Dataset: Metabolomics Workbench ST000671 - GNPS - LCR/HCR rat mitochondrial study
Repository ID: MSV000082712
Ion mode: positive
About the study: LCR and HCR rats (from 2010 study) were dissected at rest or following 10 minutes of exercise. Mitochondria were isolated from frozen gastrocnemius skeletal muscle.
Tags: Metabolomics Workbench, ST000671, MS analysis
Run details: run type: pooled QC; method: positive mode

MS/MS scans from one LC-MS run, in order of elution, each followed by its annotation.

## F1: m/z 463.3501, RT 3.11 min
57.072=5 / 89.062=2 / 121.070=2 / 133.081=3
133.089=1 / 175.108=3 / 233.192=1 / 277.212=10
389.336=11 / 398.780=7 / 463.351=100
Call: Unassigned.

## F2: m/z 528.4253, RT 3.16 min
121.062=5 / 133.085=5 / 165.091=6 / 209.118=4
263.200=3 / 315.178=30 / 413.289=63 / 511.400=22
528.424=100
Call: Ion C30H58NO6+, likely [M+NH4]+ of C30H54O6; structure open.
Assigned peaks: 165.091: C10H13O2+; 209.118: C12H17O3+; 263.200: C17H27O2+; 413.289: C23H41O6+; 511.400: C30H55O6+; 528.424: precursor

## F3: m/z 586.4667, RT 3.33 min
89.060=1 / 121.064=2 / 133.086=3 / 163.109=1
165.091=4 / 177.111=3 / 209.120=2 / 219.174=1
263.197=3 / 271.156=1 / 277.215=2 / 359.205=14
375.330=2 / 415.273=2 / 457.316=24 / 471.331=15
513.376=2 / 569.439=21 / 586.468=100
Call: Ion C33H64NO7+, likely [M+NH4]+ of C33H60O7; structure open. Class: Benzene and substituted derivatives.
Assigned peaks: 165.091: C10H13O2+; 219.174: C15H23O+; 359.205: C18H31O7+; 457.316: C25H45O7+; 471.331: C26H47O7+; 513.376: C29H53O7+; 569.439: C33H61O7+; 586.468: precursor

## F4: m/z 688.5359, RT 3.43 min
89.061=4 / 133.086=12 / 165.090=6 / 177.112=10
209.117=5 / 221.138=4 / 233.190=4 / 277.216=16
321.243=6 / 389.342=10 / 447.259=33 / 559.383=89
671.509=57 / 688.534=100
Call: Ion C38H74NO9+, likely [M+NH4]+ of C38H70O9; structure open. Class: Benzene and substituted derivatives.
Possible structures for C38H70O9 [M+NH4]+ (probability): CC(C)(C)CC(C)(C)c1ccc(OCCOCCOCCOCCOCCOCCOCCOCCO)c(C(C)(C)CC(C)(C)C)c1 (in silico), p=20%; other, p=80%
Assigned peaks: 165.090: C10H13O2+; 209.117: C12H17O3+; 233.190: C16H25O+; 277.216: C18H29O2+; 321.243: C20H33O3+; 447.259: C22H39O9+; 559.383: C30H55O9+; 671.509: C38H71O9+; 688.534: precursor

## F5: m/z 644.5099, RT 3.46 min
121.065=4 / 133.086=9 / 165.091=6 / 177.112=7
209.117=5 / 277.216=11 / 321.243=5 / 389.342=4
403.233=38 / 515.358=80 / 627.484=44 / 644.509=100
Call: Ion C36H70NO8+, likely [M+NH4]+ of C36H66O8; structure open. Class: Benzene and substituted derivatives.
Possible structures for C36H66O8 [M+NH4]+ (probability): CC(C)(C)CC(C)(C)c1ccc(OCCOCCOCCOCCOCCOCCOCCO)c(C(C)(C)CC(C)(C)C)c1 (in silico), p=17%; CCCCCCCCOCCOCCOCCOCCOCCOCCOCCOc1ccc(C(C)(C)CC(C)(C)C)cc1 (in silico), p=5%; other, p=78%
Assigned peaks: 121.065: C8H9O+; 165.091: C10H13O2+; 209.117: C12H17O3+; 277.216: C18H29O2+; 321.243: C20H33O3+; 403.233: C20H35O8+; 515.358: C28H51O8+; 627.484: C36H67O8+; 644.509: precursor

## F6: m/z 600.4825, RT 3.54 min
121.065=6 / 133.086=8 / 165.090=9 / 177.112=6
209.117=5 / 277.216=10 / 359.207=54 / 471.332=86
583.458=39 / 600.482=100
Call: Ion C34H66NO7+, likely [M+NH4]+ of C34H62O7; structure open. Class: Benzene and substituted derivatives.
Possible structures for C34H62O7 [M+NH4]+ (probability): CCCCCCCCOCCOCCOCCOCCOCCOCCOc1ccc(C(C)(C)CC(C)(C)C)cc1 (in silico), p=10%; CC(C)(C)CC(C)(C)c1ccc(OCCOCCOCCOCCOCCOCCO)c(C(C)(C)CC(C)(C)C)c1 (in silico), p=9%; other, p=81%
Assigned peaks: 121.065: C8H9O+; 165.090: C10H13O2+; 209.117: C12H17O3+; 277.216: C18H29O2+; 359.207: C18H31O7+; 471.332: C26H47O7+; 583.458: C34H63O7+; 600.482: precursor

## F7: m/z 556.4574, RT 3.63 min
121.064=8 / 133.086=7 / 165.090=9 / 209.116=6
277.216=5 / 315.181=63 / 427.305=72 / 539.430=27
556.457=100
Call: Ion C32H62NO6+, likely [M+NH4]+ of C32H58O6; structure open.
Possible structures for C32H58O6 [M+NH4]+ (probability): CCCCCCCCOCCOCCOCCOCCOCCOc1ccc(C(C)(C)CC(C)(C)C)cc1 (in silico), p=13%; CCCCC(CC)COCCOCCOCCOCCOCCOc1ccc(C(C)(C)CC(C)(C)C)cc1 (in silico), p=6%; other, p=81%
Assigned peaks: 121.064: C8H9O+; 165.090: C10H13O2+; 277.216: C18H29O2+; 315.181: C16H27O6+; 427.305: C24H43O6+; 539.430: C32H59O6+; 556.457: precursor

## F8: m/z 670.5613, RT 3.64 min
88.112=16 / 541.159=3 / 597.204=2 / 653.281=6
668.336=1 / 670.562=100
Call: No confident match or formula.

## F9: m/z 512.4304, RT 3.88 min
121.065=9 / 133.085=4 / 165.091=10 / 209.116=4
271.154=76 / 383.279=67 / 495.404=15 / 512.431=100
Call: Ion C30H58NO5+, likely [M+NH4]+ of C30H54O5; structure open.
Possible structures for C30H54O5 [M+NH4]+ (probability): CCCCCCCCOCCOCCOCCOCCOc1ccc(C(C)(C)CC(C)(C)C)cc1 (in silico), p=13%; other, p=87%
Assigned peaks: 121.065: C8H9O+; 165.091: C10H13O2+; 209.116: C12H17O3+; 271.154: C14H23O5+; 383.279: C22H39O5+; 495.404: C30H55O5+; 512.431: precursor

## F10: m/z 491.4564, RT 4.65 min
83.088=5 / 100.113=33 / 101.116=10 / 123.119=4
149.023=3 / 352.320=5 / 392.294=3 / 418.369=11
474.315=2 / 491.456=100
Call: No annotation.

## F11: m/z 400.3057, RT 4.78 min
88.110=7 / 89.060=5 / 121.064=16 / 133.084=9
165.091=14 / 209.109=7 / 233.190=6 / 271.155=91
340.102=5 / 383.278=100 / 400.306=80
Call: The ion is C22H42NO5+. Class: Benzene and substituted derivatives.
Assigned peaks: 121.064: C8H9O+; 165.091: C10H13O2+; 271.155: C14H23O5+; 383.278: C22H39O5+; 400.306: precursor

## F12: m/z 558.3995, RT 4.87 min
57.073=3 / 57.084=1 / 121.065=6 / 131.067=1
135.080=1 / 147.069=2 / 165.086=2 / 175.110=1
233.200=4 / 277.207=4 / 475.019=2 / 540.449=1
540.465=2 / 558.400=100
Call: No annotation.

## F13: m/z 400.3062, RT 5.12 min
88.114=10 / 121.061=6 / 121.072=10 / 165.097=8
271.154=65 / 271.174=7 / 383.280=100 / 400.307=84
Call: The ion is C22H42NO5+.
Possible structures for C22H38O5 [M+NH4]+ (probability): Triton X-45(n=4), CC(C)(C)CC(C)(C)c1ccc(OCCOCCOCCOCCO)cc1, p=21%; other, p=79%
Assigned peaks: 271.154: C14H23O5+; 383.280: C22H39O5+; 400.307: precursor

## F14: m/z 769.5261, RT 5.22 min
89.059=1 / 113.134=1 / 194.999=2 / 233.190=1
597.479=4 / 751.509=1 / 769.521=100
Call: Unassigned.

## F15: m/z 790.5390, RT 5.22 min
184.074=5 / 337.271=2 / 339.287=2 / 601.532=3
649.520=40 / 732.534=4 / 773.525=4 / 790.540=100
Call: The ion is C45H77NO8P+. Class: Glycerophospholipids.
Assigned peaks: 184.074: C5H15NO4P+; 649.520: C43H69O4+; 732.534: C43H75NO6P+; 790.540: precursor

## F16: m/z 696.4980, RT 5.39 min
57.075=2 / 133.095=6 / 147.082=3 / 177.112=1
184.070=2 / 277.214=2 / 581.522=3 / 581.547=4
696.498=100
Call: Unassigned.

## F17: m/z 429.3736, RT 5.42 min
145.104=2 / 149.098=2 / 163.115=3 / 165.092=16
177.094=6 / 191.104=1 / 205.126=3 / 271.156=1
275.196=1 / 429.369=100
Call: No confident match or formula.

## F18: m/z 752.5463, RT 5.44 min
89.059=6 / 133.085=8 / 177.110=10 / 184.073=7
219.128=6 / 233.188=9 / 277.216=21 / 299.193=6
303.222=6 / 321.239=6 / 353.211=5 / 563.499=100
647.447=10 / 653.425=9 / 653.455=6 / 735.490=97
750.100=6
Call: Level 3: PG 33:1 | C39H75O10P | [M+NH4]+. Sum composition; the individual chains are not resolved.
Assigned peaks: 277.216: C18H29O2+; 353.211: C23H29O3+; 653.455: C37H66O7P+

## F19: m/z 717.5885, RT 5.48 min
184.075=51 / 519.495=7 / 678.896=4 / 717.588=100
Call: Ion C40H82N2O6P+, likely [M+H]+ of C40H81N2O6P; structure open. Class: Sphingolipids.
Assigned peaks: 184.075: C12H10NO+; 519.495: C38H63+; 717.588: precursor

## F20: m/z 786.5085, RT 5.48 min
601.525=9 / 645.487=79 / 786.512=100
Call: Level 3: PE 40:9 | C45H72NO8P | [M+H]+.
Assigned peaks: 645.487: C43H65O4+; 786.512: precursor

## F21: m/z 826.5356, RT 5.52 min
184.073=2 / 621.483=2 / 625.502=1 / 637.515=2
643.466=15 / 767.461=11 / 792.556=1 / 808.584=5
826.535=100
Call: Ion C46H78NNaO8P+, likely [M+Na]+ of C46H78NO8P; structure open.
Assigned peaks: 767.461: C43H69NaO8P+; 826.535: precursor

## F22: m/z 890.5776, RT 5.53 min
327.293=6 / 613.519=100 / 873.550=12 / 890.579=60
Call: PI 37:4, C46H81O13P, [M+NH4]+; phosphatidylinositol by its class-specific fragments.
Assigned peaks: 613.519: C40H69O4+; 873.550: C46H82O13P+; 890.579: precursor

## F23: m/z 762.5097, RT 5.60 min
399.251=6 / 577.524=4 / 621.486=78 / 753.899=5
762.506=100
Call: [M+H]+ of PE 38:7, C43H72NO8P (rule-based lipid annotation).

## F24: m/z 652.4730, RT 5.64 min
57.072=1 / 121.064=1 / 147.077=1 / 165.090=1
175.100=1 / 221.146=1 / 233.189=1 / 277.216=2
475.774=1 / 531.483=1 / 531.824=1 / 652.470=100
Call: No annotation.

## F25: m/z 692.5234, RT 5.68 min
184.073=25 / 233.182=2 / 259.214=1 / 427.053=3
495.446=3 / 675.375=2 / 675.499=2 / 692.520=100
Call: phosphatidylcholine; PC 29:0; C37H74NO8P; [M+H]+.
Assigned peaks: 184.073: C5H15NO4P+; 495.446: C34H57NO+•; 675.499: C37H72O8P+; 692.520: precursor
